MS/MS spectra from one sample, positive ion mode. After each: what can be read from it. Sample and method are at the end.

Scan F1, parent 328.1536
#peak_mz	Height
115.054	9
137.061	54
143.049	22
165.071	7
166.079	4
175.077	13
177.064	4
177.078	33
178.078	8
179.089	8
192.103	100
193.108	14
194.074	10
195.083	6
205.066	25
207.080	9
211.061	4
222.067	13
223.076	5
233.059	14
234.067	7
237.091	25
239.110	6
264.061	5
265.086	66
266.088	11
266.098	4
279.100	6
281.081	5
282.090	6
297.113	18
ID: C19H22NO4+; most likely C19H21NO4 as [M+H]+. No structure assigned. RT = 0.2 min Collision energy 20.
Peaks: 297.113: C18H17O4+ (loss of CH5N) | 279.100: C18H15O3+ (loss of CH7NO) | 265.086: C17H13O3+ (loss of C2H9NO) | 237.091: C16H13O2+ (loss of C3H9NO2) | 233.059: C16H9O2+ (loss of C3H13NO2) | 223.076: C15H11O2+ | 222.067: C15H10O2+• | 207.080: C15H11O+ | 192.103: C11H14NO2+ | 177.078: C10H11NO2+• | 143.049: C10H7O+ | 115.054: C9H7+
Possible structures for C19H21NO4 [M+H]+ (probability): 0.07 COc1cc2c(cc1O)C(Cc1ccc3c(c1)OCO3)N(C)CC2 | 0.03 COc1cc2c(cc1O)CCN(C)C2Cc1ccc2c(c1)OCO2 (in silico) | 0.90 something else

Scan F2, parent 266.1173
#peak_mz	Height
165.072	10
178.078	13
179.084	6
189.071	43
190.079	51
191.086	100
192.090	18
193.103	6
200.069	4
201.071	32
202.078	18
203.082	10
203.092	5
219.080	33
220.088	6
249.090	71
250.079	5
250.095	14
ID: Tentative: Anonaine (C17H15NO2, [M+H]+), c1ccc2c(c1)CC1NCCc3cc4c(c-2c31)OCO4, or a close isomer. RT = 0.3 min Collision energy 20.
Peaks: 249.090: C17H13O2+ (loss of NH3) | 219.080: C16H11O+ (loss of CH5NO) | 202.078: C16H10+• | 191.086: C15H11+ (loss of C2H5NO2) | 190.079: C15H10+• | 189.071: C15H9+ (loss of C2H7NO2) | 178.078: C14H10+•

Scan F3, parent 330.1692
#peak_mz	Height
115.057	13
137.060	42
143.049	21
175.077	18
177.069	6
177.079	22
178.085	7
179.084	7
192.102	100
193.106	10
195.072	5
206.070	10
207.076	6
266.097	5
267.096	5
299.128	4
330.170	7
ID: C19H23NO4, [M+H]+: Reticuline or an isomer (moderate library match). COc1ccc(CC2c3cc(O)c(OC)cc3CCN2C)cc1O. RT = 0.3 min Collision energy 20.
Peaks: 330.170: C19H24NO4+ precursor | 299.128: C18H19O4+ (loss of CH5N) | 192.102: C11H14NO2+ | 177.079: C10H11NO2+• | 143.049: C10H7O+ | 137.060: C8H9O2+

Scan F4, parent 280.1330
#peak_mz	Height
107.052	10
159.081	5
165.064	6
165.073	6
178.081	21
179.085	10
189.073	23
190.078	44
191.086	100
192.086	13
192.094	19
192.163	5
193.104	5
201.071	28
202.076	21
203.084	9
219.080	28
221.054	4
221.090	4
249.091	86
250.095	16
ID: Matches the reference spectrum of Remerine. Formula C18H17NO2, ion [M+H]+, structure CN1CCc2cc3c(c4c2C1Cc1ccccc1-4)OCO3. Class: Alkaloids and derivatives / Aporphines. RT = 0.3 min Collision energy 20.
Peaks: 249.091: C17H13O2+ (loss of CH5N) | 219.080: C16H11O+ (loss of C2H7NO) | 201.071: C16H9+ (loss of C2H9NO2) | 192.094: C15H12+• | 191.086: C15H11+ (loss of C3H7NO2) | 190.078: C15H10+•

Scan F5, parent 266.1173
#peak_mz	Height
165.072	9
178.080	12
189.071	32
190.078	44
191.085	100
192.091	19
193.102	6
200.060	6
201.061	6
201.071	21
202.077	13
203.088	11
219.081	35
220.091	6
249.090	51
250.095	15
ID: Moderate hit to Anonaine, c1ccc2c(c1)CC1NCCc3cc4c(c-2c31)OCO4; C17H15NO2 as [M+H]+. The formula is firmer than the structure. RT = 0.3 min Collision energy 20.
Peaks: 249.090: C17H13O2+ (loss of NH3) | 219.081: C16H11O+ (loss of CH5NO) | 202.077: C16H10+• | 193.102: C15H13+ (loss of C2H3NO2) | 191.085: C15H11+ (loss of C2H5NO2) | 190.078: C15H10+• | 189.071: C15H9+ (loss of C2H7NO2)

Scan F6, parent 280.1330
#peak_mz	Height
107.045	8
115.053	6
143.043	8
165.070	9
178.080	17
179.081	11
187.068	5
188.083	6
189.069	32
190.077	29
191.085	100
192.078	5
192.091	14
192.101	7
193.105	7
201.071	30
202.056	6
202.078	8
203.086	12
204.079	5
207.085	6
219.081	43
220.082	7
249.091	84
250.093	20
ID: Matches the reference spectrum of Remerine. Formula C18H17NO2, ion [M+H]+, structure CN1CCc2cc3c(c4c2C1Cc1ccccc1-4)OCO3. RT = 0.3 min Collision energy 20.
Peaks: 249.091: C17H13O2+ (loss of CH5N) | 219.081: C16H11O+ (loss of C2H7NO) | 203.086: C16H11+ (loss of C2H7NO2) | 201.071: C16H9+ (loss of C2H9NO2) | 191.085: C15H11+ (loss of C3H7NO2) | 190.077: C15H10+• | 189.069: C15H9+ (loss of C3H9NO2) | 165.070: C13H9+

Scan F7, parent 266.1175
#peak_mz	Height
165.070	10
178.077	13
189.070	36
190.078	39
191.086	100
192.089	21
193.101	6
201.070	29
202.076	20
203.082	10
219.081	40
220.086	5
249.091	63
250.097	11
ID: Neutral formula C17H15NO2 ([M+H]+); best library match Anonaine, SMILES c1ccc2c(c1)CC1NCCc3cc4c(c-2c31)OCO4. Compound class: Aporphines. RT = 0.3 min Collision energy 20.
Peaks: 249.091: C17H13O2+ (loss of NH3) | 219.081: C16H11O+ (loss of CH5NO) | 202.076: C16H10+• | 201.070: C16H9+ (loss of CH7NO2) | 193.101: C15H13+ (loss of C2H3NO2) | 191.086: C15H11+ (loss of C2H5NO2) | 190.078: C15H10+• | 189.070: C15H9+ (loss of C2H7NO2) | 178.077: C14H10+• | 165.070: C13H9+

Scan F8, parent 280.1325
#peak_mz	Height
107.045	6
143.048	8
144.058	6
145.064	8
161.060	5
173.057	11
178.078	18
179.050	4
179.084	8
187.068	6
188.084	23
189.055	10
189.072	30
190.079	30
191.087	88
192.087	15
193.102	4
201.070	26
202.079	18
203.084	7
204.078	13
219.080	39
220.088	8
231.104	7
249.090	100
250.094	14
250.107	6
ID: Ion formula C18H18NO2+; adduct and structure open. RT = 0.3 min Collision energy 20.
Peaks: 249.090: C17H13O2+ (loss of CH5N) | 219.080: C16H11O+ (loss of C2H7NO) | 201.070: C16H9+ (loss of C2H9NO2) | 193.102: C15H13+ (loss of C3H5NO2) | 190.079: C15H10+• | 188.084: C12H12O2+• | 179.084: C14H11+ | 179.050: C13H7O+ | 178.078: C14H10+• | 161.060: C10H9O2+ | 145.064: C10H9O+ | 143.048: C10H7O+

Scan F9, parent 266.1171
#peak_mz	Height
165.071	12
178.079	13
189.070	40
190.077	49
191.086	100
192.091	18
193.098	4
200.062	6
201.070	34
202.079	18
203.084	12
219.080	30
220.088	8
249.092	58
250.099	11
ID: Neutral formula C17H15NO2 ([M+H]+); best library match Anonaine, SMILES c1ccc2c(c1)CC1NCCc3cc4c(c-2c31)OCO4. Belongs to Alkaloids and derivatives / Aporphines. RT = 0.4 min Collision energy 20.
Peaks: 249.092: C17H13O2+ (loss of NH3) | 219.080: C16H11O+ (loss of CH5NO) | 202.079: C16H10+• | 201.070: C16H9+ (loss of CH7NO2) | 191.086: C15H11+ (loss of C2H5NO2) | 190.077: C15H10+• | 189.070: C15H9+ (loss of C2H7NO2)

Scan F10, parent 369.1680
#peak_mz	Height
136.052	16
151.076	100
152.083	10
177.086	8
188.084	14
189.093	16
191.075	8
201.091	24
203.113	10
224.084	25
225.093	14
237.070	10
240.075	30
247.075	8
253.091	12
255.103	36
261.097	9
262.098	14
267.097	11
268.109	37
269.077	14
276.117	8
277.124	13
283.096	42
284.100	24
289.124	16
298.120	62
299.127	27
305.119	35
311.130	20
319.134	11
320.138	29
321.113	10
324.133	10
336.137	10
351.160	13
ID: Level 2: eudesmin | C22H26O6 | [M+H-H2O]+ | O(C)c1ccc(C2OCC3C(c4ccc(OC)c(OC)c4)OCC23)cc1OC. RT = 0.4 min Collision energy 20.
Peaks: 351.160: C22H23O4+ (loss of H2O) | 336.137: C21H20O4+• | 321.113: C20H17O4+ (loss of C2H8O) | 319.134: C21H19O3+ (loss of CH6O2) | 311.130: C19H19O4+ (loss of C3H6O) | 299.127: C18H19O4+ (loss of C4H6O) | 298.120: C18H18O4+• | 289.124: C20H17O2+ (loss of C2H8O3) | 283.096: C17H15O4+ (loss of C5H10O) | 277.124: C19H17O2+ (loss of C3H8O3) | 268.109: C17H16O3+• | 262.098: C18H14O2+• | 255.103: C16H15O3+ | 224.084: C15H12O2+• | 201.091: C13H13O2+ | 188.084: C12H12O2+• | 151.076: C9H11O2+ | 136.052: C8H8O2+•

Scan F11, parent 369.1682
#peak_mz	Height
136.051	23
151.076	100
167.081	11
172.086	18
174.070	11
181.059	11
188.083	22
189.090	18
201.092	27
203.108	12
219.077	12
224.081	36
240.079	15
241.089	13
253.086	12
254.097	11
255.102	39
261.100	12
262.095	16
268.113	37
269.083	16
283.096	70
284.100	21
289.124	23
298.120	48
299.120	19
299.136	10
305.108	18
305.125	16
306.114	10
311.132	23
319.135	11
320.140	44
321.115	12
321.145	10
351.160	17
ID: Ion formula C22H25O5+; adduct and structure open. RT = 0.4 min Collision energy 20.
Peaks: 351.160: C22H23O4+ (loss of H2O) | 320.140: C21H20O3+• | 298.120: C18H18O4+• | 289.124: C20H17O2+ (loss of C2H8O3) | 283.096: C17H15O4+ (loss of C5H10O) | 255.102: C16H15O3+ | 253.086: C16H13O3+ | 240.079: C15H12O3+• | 203.108: C13H15O2+ | 201.092: C13H13O2+ | 188.083: C12H12O2+• | 151.076: C9H11O2+ | 136.051: C8H8O2+•

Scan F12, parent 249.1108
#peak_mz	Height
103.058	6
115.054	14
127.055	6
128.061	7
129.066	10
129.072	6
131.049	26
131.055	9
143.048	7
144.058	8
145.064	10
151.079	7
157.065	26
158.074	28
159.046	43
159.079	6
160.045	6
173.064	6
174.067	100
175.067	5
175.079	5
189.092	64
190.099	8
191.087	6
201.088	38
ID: Ion formula C14H17O4+; adduct and structure open. RT = 0.4 min Collision energy 20.
Peaks: 189.092: C12H13O2+ (loss of C2H4O2) | 174.067: C11H10O2+• | 157.065: C11H9O+ (loss of C3H8O3) | 145.064: C10H9O+ | 131.049: C9H7O+ | 127.055: C10H7+ | 115.054: C9H7+

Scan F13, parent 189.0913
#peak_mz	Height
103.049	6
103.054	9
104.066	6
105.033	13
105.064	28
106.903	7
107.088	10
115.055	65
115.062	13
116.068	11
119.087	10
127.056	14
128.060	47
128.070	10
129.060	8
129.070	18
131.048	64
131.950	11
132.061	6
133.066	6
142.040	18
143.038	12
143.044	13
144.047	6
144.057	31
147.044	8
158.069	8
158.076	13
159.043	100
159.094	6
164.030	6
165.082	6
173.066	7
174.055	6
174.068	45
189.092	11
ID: Ion formula C12H13O2+; adduct and structure open. RT = 0.4 min Collision energy 20.
Peaks: 189.092: C12H13O2+ precursor | 174.068: C11H10O2+• | 159.043: C10H7O2+ (loss of C2H6) | 147.044: C9H7O2+ (loss of C3H6) | 144.057: C10H8O+• | 131.048: C9H7O+ (loss of C3H6O) | 129.070: C10H9+ (loss of C2H4O2) | 115.055: C9H7+ (loss of C3H6O2) | 105.033: C7H5O+ (loss of C5H8O) | 103.054: C8H7+ (loss of C4H6O2)

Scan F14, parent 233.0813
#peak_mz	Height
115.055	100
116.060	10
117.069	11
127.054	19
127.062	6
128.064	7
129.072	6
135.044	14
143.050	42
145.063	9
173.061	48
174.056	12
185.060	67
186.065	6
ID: C13H13O4+; most likely C13H12O4 as [M+H]+. No structure assigned. RT = 0.4 min Collision energy 20.
Peaks: 185.060: C12H9O2+ (loss of CH4O2) | 173.061: C11H9O2+ (loss of C2H4O2) | 143.050: C10H7O+ (loss of C3H6O3) | 135.044: C8H7O2+ (loss of C5H6O2) | 127.054: C10H7+ | 117.069: C9H9+ | 115.055: C9H7+
Possible structures (probability): 0.08 Samin, OC1OCC2C(c3ccc4c(c3)OCO4)OCC12 as [M+H-H2O]+ | 0.04 O=C1CC(C=Cc2ccc3c(c2)OCO3)CO1 as [M+H]+ (in silico) | 0.04 5-(1,3-benzodioxol-5-yl)-3-methylpenta-2,4-dienoic acid, CC(C=Cc1ccc2c(c1)OCO2)=CC(=O)O as [M+H]+ | 0.84 something else

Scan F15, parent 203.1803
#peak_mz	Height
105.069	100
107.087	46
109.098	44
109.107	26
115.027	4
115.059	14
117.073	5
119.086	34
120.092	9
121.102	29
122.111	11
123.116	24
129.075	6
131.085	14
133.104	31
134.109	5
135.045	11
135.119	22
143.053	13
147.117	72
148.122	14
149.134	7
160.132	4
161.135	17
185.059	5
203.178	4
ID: Ion formula C15H23+; adduct and structure open. RT = 0.7 min Collision energy 20.
Peaks: 203.178: C15H23+ precursor | 147.117: C11H15+ (loss of C4H8) | 131.085: C10H11+ (loss of C5H12) | 123.116: C9H15+ (loss of C6H8) | 119.086: C9H11+ (loss of C6H12) | 105.069: C8H9+ (loss of C7H14)

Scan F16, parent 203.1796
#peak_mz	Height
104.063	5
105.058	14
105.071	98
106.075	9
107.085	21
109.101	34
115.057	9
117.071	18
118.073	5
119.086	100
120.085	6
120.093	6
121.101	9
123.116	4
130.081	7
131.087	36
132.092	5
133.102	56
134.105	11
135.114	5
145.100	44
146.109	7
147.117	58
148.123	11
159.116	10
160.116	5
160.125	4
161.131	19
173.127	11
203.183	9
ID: Ion formula C15H23+; adduct and structure open. RT = 0.8 min Collision energy 20.
Peaks: 159.116: C12H15+ (loss of C3H8) | 147.117: C11H15+ (loss of C4H8) | 145.100: C11H13+ (loss of C4H10) | 133.102: C10H13+ (loss of C5H10) | 123.116: C9H15+ (loss of C6H8) | 119.086: C9H11+ (loss of C6H12) | 109.101: C8H13+ (loss of C7H10) | 107.085: C8H11+ (loss of C7H12) | 105.071: C8H9+ (loss of C7H14)

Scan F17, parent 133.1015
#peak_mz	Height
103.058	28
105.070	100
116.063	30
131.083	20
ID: Ion formula C10H13+; adduct and structure open. RT = 0.9 min Collision energy 20.
Peaks: 105.070: C8H9+ (loss of C2H4)

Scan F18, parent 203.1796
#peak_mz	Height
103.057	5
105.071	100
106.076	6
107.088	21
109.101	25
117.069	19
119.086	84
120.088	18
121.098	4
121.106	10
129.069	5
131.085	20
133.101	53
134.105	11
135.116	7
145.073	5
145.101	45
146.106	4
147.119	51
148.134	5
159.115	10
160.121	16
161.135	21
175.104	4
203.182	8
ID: Ion formula C15H23+; adduct and structure open. RT = 0.9 min Collision energy 20.
Peaks: 145.101: C11H13+ (loss of C4H10) | 135.116: C10H15+ (loss of C5H8) | 133.101: C10H13+ (loss of C5H10) | 131.085: C10H11+ (loss of C5H12) | 119.086: C9H11+ (loss of C6H12) | 117.069: C9H9+ (loss of C6H14) | 109.101: C8H13+ (loss of C7H10) | 105.071: C8H9+ (loss of C7H14)

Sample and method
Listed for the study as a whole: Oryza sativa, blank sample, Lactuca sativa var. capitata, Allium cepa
Acquired on: Waters Xevo G2 Q-Tof
Run details: organism: Lindera praecox; tissue: leaf, stem
Study: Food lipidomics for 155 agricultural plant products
